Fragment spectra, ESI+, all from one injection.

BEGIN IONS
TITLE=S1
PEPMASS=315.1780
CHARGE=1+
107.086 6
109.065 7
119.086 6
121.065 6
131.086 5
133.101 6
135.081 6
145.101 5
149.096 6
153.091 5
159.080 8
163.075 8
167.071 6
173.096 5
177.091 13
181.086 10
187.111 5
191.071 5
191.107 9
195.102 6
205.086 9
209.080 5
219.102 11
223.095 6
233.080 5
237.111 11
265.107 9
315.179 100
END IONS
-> C14H28NaO6+; most likely C14H28O6 as [M+Na]+. No structure assigned. Likely class: Fatty Acyls. Another ion of the same compound would help confirm this. Confidence 0.91. Retention 345 s.
Peaks:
107.086 C8H11+
109.065 C7H9O+
119.086 C9H11+ (loss of C5H17NaO6)
121.065 C8H9O+ (loss of C6H19NaO5)
131.086 C10H11+ (loss of C4H17NaO6)
133.101 C10H13+ (loss of C4H15NaO6)
135.081 C9H11O+ (loss of C5H17NaO5)
145.101 C11H13+ (loss of C3H15NaO6)
149.096 C10H13O+ (loss of C4H15NaO5)
153.091 C9H13O2+ (loss of C5H15NaO4)
159.080 C11H11O+ (loss of C3H17NaO5)
163.075 C10H11O2+ (loss of C4H17NaO4)
167.071 C9H11O3+ (loss of C5H17NaO3)
173.096 C12H13O+ (loss of C2H15NaO5)
177.091 C11H13O2+ (loss of C3H15NaO4)
187.111 C13H15O+ (loss of CH13NaO5)
191.107 C12H15O2+ (loss of C2H13NaO4)
195.102 C11H15O3+ (loss of C3H13NaO3)
315.179 precursor

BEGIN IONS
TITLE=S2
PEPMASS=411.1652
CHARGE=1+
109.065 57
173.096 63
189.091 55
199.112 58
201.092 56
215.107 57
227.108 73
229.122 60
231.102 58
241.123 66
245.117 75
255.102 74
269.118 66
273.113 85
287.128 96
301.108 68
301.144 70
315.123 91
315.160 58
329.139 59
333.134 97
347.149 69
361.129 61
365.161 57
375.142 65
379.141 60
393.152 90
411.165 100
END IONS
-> C20H27O9+; most likely C20H26O9 as [M+H]+. No structure assigned. Confidence 0.92. Retention 360 s.
Peaks:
109.065 C7H9O+
173.096 C12H13O+
189.091 C12H13O2+
199.112 C14H15O+
201.092 C13H13O2+
215.107 C14H15O2+ (loss of C6H12O7)
227.108 C15H15O2+ (loss of C5H12O7)
229.122 C15H17O2+ (loss of C5H10O7)
231.102 C14H15O3+ (loss of C6H12O6)
241.123 C16H17O2+ (loss of C4H10O7)
245.117 C15H17O3+ (loss of C5H10O6)
269.118 C17H17O3+ (loss of C3H10O6)
273.113 C16H17O4+ (loss of C4H10O5)
287.128 C17H19O4+ (loss of C3H8O5)
301.108 C17H17O5+ (loss of C3H10O4)
301.144 C18H21O4+ (loss of C2H6O5)
315.123 C18H19O5+ (loss of C2H8O4)
315.160 C19H23O4+ (loss of CH4O5)
329.139 C19H21O5+ (loss of CH6O4)
333.134 C18H21O6+ (loss of C2H6O3)
347.149 C19H23O6+ (loss of CH2O2 + H2O)
361.129 C19H21O7+ (loss of CH6O2)
365.161 C19H25O7+ (loss of CH2O2)
411.165 precursor

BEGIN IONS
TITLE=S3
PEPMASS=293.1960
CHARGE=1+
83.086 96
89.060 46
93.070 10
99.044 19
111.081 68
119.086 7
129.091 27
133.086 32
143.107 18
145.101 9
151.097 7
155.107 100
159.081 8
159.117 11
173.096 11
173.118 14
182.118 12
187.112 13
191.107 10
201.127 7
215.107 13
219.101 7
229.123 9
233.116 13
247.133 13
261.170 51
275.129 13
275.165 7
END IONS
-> C14H29O6+; most likely C14H28O6 as [M+H]+. No structure assigned. Confidence 0.96. Retention 380 s.
Peaks:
83.086 C6H11+
89.060 C4H9O2+
93.070 C7H9+
99.044 C5H7O2+ (loss of C9H22O4)
111.081 C7H11O+ (loss of C7H18O5)
119.086 C9H11+ (loss of C5H18O6)
129.091 C7H13O2+ (loss of C7H16O4)
133.086 C6H13O3+ (loss of C8H16O3)
143.107 C8H15O2+ (loss of C6H14O4)
145.101 C11H13+ (loss of C3H16O6)
151.097 C6H15O4+ (loss of C8H14O2)
155.107 C9H15O2+ (loss of C5H14O4)
159.081 C11H11O+ (loss of C3H18O5)
159.117 C12H15+ (loss of C2H14O6)
173.118 C9H17O3+ (loss of C5H12O3)
191.107 C12H15O2+ (loss of C2H14O4)
261.170 C13H25O5+ (loss of CH4O)
Structure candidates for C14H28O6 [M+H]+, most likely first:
COC(=O)CCCCCCOCCOCCOCCO (in silico) (0.10)
none of these (0.90)

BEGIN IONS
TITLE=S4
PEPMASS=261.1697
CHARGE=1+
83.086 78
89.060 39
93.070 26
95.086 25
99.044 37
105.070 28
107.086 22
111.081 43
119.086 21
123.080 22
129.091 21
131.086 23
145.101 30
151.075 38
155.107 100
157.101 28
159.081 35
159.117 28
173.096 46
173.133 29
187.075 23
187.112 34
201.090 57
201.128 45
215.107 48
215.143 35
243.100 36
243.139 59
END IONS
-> Ion formula C13H25O5+; adduct and structure open. Confidence 0.98. Retention 381 s.
Peaks:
83.086 C6H11+ (loss of C7H14O5)
89.060 C4H9O2+ (loss of C9H16O3)
93.070 C7H9+ (loss of C6H16O5)
95.086 C7H11+ (loss of C6H14O5)
99.044 C5H7O2+ (loss of C8H18O3)
105.070 C8H9+ (loss of C5H16O5)
107.086 C8H11+ (loss of C5H14O5)
111.081 C7H11O+ (loss of C6H14O4)
119.086 C9H11+ (loss of C4H14O5)
123.080 C8H11O+ (loss of C5H14O4)
129.091 C7H13O2+ (loss of C6H12O3)
131.086 C10H11+ (loss of C3H14O5)
145.101 C11H13+ (loss of C2H12O5)
155.107 C9H15O2+ (loss of C4H10O3)
157.101 C12H13+ (loss of CH12O5)
159.081 C11H11O+ (loss of C2H14O4)
159.117 C12H15+ (loss of CH10O5)
173.096 C12H13O+ (loss of CH12O4)

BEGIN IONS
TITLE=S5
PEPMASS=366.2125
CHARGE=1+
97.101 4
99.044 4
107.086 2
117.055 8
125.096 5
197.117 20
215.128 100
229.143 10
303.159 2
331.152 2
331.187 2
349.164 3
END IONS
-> C16H32NO8+; most likely C16H28O8 as [M+NH4]+. No structure assigned. Confidence 0.94. Retention 435 s.
Peaks:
117.055 C5H9O3+
125.096 C8H13O+
197.117 C11H17O3+ (loss of C5H15NO5)
215.128 C11H19O4+ (loss of C5H13NO4)
229.143 C12H21O4+ (loss of C4H11NO4)

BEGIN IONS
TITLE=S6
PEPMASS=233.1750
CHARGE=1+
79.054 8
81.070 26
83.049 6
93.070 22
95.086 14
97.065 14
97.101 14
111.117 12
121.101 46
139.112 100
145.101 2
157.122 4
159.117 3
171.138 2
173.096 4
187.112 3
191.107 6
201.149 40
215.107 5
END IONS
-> Level 3: related to the [M+H]+ ion of 10-Methoxy-10-oxodecanoic acid, COC(=O)CCCCCCCCC(=O)O, with +CH4 (+16.0313 Da). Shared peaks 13, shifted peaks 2. Likely C12H24O4, observed as [M+H]+. The link is tentative. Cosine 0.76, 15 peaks. Retention 466 s.
Peaks:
79.054 C6H7+ (loss of C6H18O4)
81.070 C6H9+ (loss of C6H16O4)
83.049 C5H7O+ (loss of C7H18O3)
93.070 C7H9+ (loss of C5H16O4)
95.086 C7H11+ (loss of C5H14O4)
97.065 C6H9O+ (loss of C6H16O3)
97.101 C7H13+ (loss of C5H12O4)
111.117 C8H15+ (loss of C4H10O4)
121.101 C9H13+ (loss of C3H12O4)
139.112 C9H15O+ (loss of C3H10O3)
171.138 C10H19O2+ (loss of C2H6O2)
201.149 C11H21O3+ (loss of CH4O)

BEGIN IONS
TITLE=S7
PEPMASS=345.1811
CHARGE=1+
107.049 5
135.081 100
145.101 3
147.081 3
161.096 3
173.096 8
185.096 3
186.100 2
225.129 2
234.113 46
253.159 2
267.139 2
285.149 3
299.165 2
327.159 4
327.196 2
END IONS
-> Ion formula C19H25N2O4+; adduct and structure open. Confidence 0.97. Retention 489 s.
Peaks:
107.049 C7H7O+
135.081 C9H11O+
173.096 C12H13O+ (loss of C7H12N2O3)
234.113 C13H16NO3+ (loss of C6H9NO)

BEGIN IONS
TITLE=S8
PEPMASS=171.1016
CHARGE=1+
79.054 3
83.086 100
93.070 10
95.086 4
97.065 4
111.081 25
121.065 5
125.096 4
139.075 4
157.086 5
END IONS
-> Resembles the [M+H-H2O]+ spectrum of Vanylglycol (COc1cc(C(O)CO)ccc1O, m/z 167.0703); the precursor differs by +H4. (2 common, 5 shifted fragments) Ion formula C9H15O3+. The scaffold is a hypothesis. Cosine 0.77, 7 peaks. Retention 492 s.
Peaks:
79.054 C6H7+ (loss of C3H8O3)
83.086 C6H11+ (loss of C3H4O3)
93.070 C7H9+ (loss of C2H6O3)
95.086 C7H11+ (loss of C2H4O3)
97.065 C6H9O+ (loss of C3H6O2)
111.081 C7H11O+ (loss of C2H4O2)
121.065 C8H9O+ (loss of CH6O2)
125.096 C8H13O+ (loss of CH2O2)
139.075 C8H11O2+ (loss of CH4O)

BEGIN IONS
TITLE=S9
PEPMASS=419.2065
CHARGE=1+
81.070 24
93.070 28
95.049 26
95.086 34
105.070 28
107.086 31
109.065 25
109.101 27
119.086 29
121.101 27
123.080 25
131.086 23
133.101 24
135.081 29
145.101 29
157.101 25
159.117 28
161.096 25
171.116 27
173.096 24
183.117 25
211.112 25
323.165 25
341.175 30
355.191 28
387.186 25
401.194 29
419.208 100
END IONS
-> Ion formula C23H31O7+; adduct and structure open. Confidence 1.00. Retention 501 s.
Peaks:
81.070 C6H9+
93.070 C7H9+
95.049 C6H7O+
95.086 C7H11+
105.070 C8H9+
107.086 C8H11+
109.065 C7H9O+
109.101 C8H13+
119.086 C9H11+
121.101 C9H13+
123.080 C8H11O+
131.086 C10H11+
133.101 C10H13+
135.081 C9H11O+
145.101 C11H13+
157.101 C12H13+
159.117 C12H15+
161.096 C11H13O+
171.116 C13H15+
173.096 C12H13O+
183.117 C14H15+
211.112 C15H15O+
323.165 C21H23O3+ (loss of C2H8O4)
341.175 C21H25O4+ (loss of C2H6O3)
355.191 C22H27O4+ (loss of CH2O2 + H2O)
419.208 precursor

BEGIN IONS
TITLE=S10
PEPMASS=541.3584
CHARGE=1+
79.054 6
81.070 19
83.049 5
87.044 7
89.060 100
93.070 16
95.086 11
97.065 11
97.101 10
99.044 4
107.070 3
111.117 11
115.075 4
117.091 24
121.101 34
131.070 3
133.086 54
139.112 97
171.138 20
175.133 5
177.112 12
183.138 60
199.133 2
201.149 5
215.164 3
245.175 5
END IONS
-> Ion formula C26H53O11+; adduct and structure open. Confidence 0.91. Retention 505 s.
Peaks:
79.054 C6H7+
81.070 C6H9+
83.049 C5H7O+
87.044 C4H7O2+
89.060 C4H9O2+
93.070 C7H9+
95.086 C7H11+
97.065 C6H9O+
97.101 C7H13+
111.117 C8H15+
117.091 C6H13O2+
121.101 C9H13+
133.086 C6H13O3+
139.112 C9H15O+
171.138 C10H19O2+
175.133 C9H19O3+
177.112 C8H17O4+
183.138 C11H19O2+
201.149 C11H21O3+
245.175 C13H25O4+

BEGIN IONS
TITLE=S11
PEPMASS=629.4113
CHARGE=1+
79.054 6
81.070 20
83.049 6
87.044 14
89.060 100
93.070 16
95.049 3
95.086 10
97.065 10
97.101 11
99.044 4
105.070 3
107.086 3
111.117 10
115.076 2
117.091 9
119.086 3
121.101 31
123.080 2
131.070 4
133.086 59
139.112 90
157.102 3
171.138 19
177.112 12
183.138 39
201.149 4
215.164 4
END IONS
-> Ion formula C30H61O13+; adduct and structure open. Confidence 0.97. Retention 510 s.
Peaks:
79.054 C6H7+
81.070 C6H9+
83.049 C5H7O+
87.044 C4H7O2+
89.060 C4H9O2+
93.070 C7H9+
95.086 C7H11+
97.065 C6H9O+
97.101 C7H13+
99.044 C5H7O2+
111.117 C8H15+
117.091 C6H13O2+
121.101 C9H13+
131.070 C6H11O3+
133.086 C6H13O3+
139.112 C9H15O+
171.138 C10H19O2+
177.112 C8H17O4+
183.138 C11H19O2+
201.149 C11H21O3+

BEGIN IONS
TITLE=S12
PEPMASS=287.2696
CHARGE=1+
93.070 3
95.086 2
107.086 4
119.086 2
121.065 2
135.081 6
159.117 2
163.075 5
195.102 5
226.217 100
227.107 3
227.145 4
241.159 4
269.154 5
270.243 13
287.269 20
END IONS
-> C16H35N2O2+; most likely C16H34N2O2 as [M+H]+. No structure assigned. Confidence 0.95. Retention 510 s.
Peaks:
107.086 C8H11+ (loss of C8H24N2O2)
135.081 C9H11O+ (loss of C7H24N2O)
226.217 C14H28NO+ (loss of C2H7NO)
270.243 C16H32NO2+ (loss of NH3)
287.269 precursor
Structure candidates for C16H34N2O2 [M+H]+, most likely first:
N-[2-(2-hydroxyethylamino)ethyl]dodecanamide, CCCCCCCCCCCC(=O)NCCNCCO (0.46)
none of these (0.54)

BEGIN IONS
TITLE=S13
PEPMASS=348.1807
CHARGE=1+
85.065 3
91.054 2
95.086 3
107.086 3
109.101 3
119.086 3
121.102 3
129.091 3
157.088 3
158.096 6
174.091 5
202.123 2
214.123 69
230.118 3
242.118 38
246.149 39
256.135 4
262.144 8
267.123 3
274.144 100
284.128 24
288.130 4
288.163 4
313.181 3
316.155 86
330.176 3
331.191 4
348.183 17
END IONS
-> Ion formula C19H26NO5+; adduct and structure open. Confidence 1.00. Retention 525 s.
Peaks:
158.096 C11H12N+ (loss of C8H14O5)
174.091 C11H12NO+ (loss of C8H14O4)
214.123 C14H16NO+ (loss of C5H10O4)
242.118 C15H16NO2+ (loss of C4H10O3)
246.149 C15H20NO2+ (loss of C4H6O3)
262.144 C15H20NO3+ (loss of C4H6O2)
274.144 C16H20NO3+ (loss of C3H6O2)
284.128 C17H18NO3+ (loss of C2H8O2)
316.155 C18H22NO4+ (loss of CH4O)
348.183 precursor

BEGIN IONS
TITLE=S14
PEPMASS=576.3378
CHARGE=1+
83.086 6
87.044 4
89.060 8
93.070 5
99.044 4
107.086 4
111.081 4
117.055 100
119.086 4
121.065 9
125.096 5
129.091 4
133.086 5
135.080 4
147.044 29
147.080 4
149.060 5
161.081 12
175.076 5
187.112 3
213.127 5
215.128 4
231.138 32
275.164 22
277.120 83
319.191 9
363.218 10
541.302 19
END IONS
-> C28H50NO11+; most likely C28H46O11 as [M+NH4]+. No structure assigned. Confidence 0.92. Retention 529 s.
Peaks:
83.086 C6H11+
89.060 C4H9O2+
93.070 C7H9+
99.044 C5H7O2+
107.086 C8H11+
111.081 C7H11O+
117.055 C5H9O3+
121.065 C8H9O+
125.096 C8H13O+
133.086 C6H13O3+
147.044 C9H7O2+
147.080 C10H11O+
149.060 C9H9O2+
161.081 C7H13O4+
175.076 C11H11O2+
213.127 C15H17O+
215.128 C11H19O4+
231.138 C15H19O2+
275.164 C17H23O3+
541.302 C28H45O10+ (loss of H2O + NH3)

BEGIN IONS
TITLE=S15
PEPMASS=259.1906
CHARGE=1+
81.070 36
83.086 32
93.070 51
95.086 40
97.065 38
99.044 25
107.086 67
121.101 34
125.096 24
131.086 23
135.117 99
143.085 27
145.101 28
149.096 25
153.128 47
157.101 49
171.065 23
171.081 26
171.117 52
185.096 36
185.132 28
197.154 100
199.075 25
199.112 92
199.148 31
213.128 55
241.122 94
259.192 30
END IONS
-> Ion formula C14H27O4+; adduct and structure open. Possibly formed in the source. Confidence 1.00. Retention 530 s.
Peaks:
81.070 C6H9+ (loss of C8H18O4)
83.086 C6H11+ (loss of C8H16O4)
93.070 C7H9+ (loss of C7H18O4)
95.086 C7H11+ (loss of C7H16O4)
97.065 C6H9O+ (loss of C8H18O3)
99.044 C5H7O2+ (loss of C9H20O2)
107.086 C8H11+ (loss of C6H16O4)
121.101 C9H13+ (loss of C5H14O4)
125.096 C8H13O+ (loss of C6H14O3)
131.086 C10H11+ (loss of C4H16O4)
135.117 C10H15+ (loss of C4H12O4)
143.085 C11H11+ (loss of C3H16O4)
145.101 C11H13+ (loss of C3H14O4)
153.128 C10H17O+ (loss of C4H10O3)
157.101 C12H13+ (loss of C2H14O4)
171.117 C13H15+ (loss of CH12O4)
197.154 C12H21O2+ (loss of C2H6O2)
259.192 precursor

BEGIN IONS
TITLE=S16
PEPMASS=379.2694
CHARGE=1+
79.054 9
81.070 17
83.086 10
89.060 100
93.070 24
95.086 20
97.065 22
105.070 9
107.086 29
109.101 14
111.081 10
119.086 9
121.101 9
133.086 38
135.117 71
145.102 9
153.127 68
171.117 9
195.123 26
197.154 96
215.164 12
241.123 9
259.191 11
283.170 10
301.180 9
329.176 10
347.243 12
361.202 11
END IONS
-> Ion formula C19H39O7+; adduct and structure open. Another ion of the same compound would help confirm this. Confidence 0.94. Retention 539 s.
Peaks:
79.054 C6H7+
81.070 C6H9+
83.086 C6H11+
89.060 C4H9O2+
93.070 C7H9+
95.086 C7H11+
97.065 C6H9O+
105.070 C8H9+
107.086 C8H11+
109.101 C8H13+
111.081 C7H11O+
119.086 C9H11+
121.101 C9H13+
133.086 C6H13O3+
135.117 C10H15+
145.102 C11H13+
153.127 C10H17O+
171.117 C13H15+
195.123 C8H19O5+ (loss of C11H20O2)
197.154 C12H21O2+ (loss of C7H18O5)
215.164 C12H23O3+ (loss of C7H16O4)
259.191 C14H27O4+ (loss of C5H12O3)
347.243 C18H35O6+ (loss of CH4O)

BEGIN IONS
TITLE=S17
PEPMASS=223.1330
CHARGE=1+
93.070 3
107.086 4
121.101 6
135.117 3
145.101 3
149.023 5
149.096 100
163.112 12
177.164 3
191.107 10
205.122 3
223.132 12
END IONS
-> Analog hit: Methyl jasmonate | CCC=CCC1C(=O)CCC1CC(=O)OC | [M+H-H2O]+ | delta +15.9949 | +O. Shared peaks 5, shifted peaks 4. Ion formula C13H19O3+. The scaffold is a hypothesis. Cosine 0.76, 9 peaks. Retention 558 s.
Peaks:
93.070 C7H9+ (loss of C6H10O3)
107.086 C8H11+ (loss of C5H8O3)
149.096 C10H13O+ (loss of C3H6O2)
163.112 C11H15O+ (loss of C2H4O2)
191.107 C12H15O2+ (loss of CH4O)
205.122 C13H17O2+ (loss of H2O)
223.132 precursor

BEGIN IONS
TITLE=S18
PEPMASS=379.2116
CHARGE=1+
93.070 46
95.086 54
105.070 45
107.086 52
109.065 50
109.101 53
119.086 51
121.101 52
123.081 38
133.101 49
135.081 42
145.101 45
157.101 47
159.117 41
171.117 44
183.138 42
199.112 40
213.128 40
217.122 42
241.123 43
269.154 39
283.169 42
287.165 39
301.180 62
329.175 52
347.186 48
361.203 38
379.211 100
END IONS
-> C21H31O6+; most likely C21H30O6 as [M+H]+. No structure assigned. Confidence 0.85. Retention 566 s.
Peaks:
93.070 C7H9+
95.086 C7H11+
105.070 C8H9+
107.086 C8H11+
109.065 C7H9O+
109.101 C8H13+
119.086 C9H11+
121.101 C9H13+
123.081 C8H11O+
133.101 C10H13+
135.081 C9H11O+
145.101 C11H13+
157.101 C12H13+
159.117 C12H15+
171.117 C13H15+
183.138 C11H19O2+ (loss of C10H12O4)
199.112 C14H15O+ (loss of C7H16O5)
213.128 C15H17O+ (loss of C6H14O5)
217.122 C14H17O2+ (loss of C7H14O4)
269.154 C18H21O2+ (loss of C3H10O4)
283.169 C19H23O2+ (loss of C2H8O4)
287.165 C18H23O3+ (loss of C3H8O3)
301.180 C19H25O3+ (loss of C2H6O3)
329.175 C20H25O4+ (loss of CH6O2)
347.186 C20H27O5+ (loss of CH4O)
379.211 precursor

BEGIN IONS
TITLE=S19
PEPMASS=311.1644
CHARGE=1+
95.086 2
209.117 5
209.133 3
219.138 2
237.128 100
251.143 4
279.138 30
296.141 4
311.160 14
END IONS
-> Ion formula C20H23O3+; adduct and structure open. Confidence 1.00. Retention 580 s.
Peaks:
209.117 C12H17O3+ (loss of C8H6)
237.128 C17H17O+ (loss of C3H6O2)
251.143 C18H19O+ (loss of C2H4O2)
279.138 C19H19O2+ (loss of CH4O)

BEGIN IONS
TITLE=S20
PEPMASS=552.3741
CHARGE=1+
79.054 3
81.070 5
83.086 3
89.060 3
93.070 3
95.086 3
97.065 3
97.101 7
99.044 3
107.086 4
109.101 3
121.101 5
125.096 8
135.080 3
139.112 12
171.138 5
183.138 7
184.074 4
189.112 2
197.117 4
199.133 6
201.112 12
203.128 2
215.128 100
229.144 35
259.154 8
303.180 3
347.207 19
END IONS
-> C27H54NO10+; most likely C27H50O10 as [M+NH4]+. No structure assigned. Confidence 0.99. Retention 601 s.
Peaks:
81.070 C6H9+
97.101 C7H13+
107.086 C8H11+
121.101 C9H13+
125.096 C8H13O+
139.112 C9H15O+
171.138 C10H19O2+
183.138 C11H19O2+
197.117 C11H17O3+
199.133 C11H19O3+
201.112 C10H17O4+
215.128 C11H19O4+
229.144 C12H21O4+
259.154 C13H23O5+
347.207 C17H31O7+

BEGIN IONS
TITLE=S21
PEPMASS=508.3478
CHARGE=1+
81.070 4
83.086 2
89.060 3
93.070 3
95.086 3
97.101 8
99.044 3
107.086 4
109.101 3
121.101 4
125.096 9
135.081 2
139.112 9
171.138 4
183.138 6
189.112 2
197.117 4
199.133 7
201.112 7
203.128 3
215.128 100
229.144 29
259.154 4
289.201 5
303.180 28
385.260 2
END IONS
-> C25H50NO9+; most likely C25H46O9 as [M+NH4]+. No structure assigned. Confidence 0.97. Retention 602 s.
Peaks:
97.101 C7H13+
121.101 C9H13+
125.096 C8H13O+
139.112 C9H15O+
183.138 C11H19O2+
199.133 C11H19O3+
201.112 C10H17O4+
215.128 C11H19O4+
229.144 C12H21O4+
259.154 C13H23O5+
289.201 C15H29O5+
303.180 C15H27O6+

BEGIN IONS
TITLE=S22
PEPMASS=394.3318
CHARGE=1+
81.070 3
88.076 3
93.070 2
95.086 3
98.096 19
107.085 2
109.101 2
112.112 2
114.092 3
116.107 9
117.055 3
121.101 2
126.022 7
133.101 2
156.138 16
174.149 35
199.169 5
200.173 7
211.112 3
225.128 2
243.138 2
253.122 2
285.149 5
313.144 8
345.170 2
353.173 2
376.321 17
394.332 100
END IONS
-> C24H44NO3+; most likely C24H43NO3 as [M+H]+. No structure assigned. Confidence 0.86. Retention 605 s.
Peaks:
81.070 C6H9+
88.076 C4H10NO+
93.070 C7H9+
95.086 C7H11+
98.096 C6H12N+
107.085 C8H11+
109.101 C8H13+
112.112 C7H14N+
114.092 C6H12NO+
116.107 C6H14NO+
117.055 C5H9O3+
121.101 C9H13+
133.101 C10H13+
156.138 C9H18NO+
174.149 C9H20NO2+
199.169 C12H23O2+ (loss of C12H21NO)
376.321 C24H42NO2+ (loss of H2O)
394.332 precursor

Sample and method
Source given for the study: environmental samples
Acquired on: Q Exactive
Preparation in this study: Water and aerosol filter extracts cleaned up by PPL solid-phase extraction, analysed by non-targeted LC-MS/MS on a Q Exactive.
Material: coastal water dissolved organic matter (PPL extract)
Title: IB Spray-Bio-DOM 2019 - Non-targted Metabolomics from Seaspray-Aerosol and River and Ocean DOM
Keywords: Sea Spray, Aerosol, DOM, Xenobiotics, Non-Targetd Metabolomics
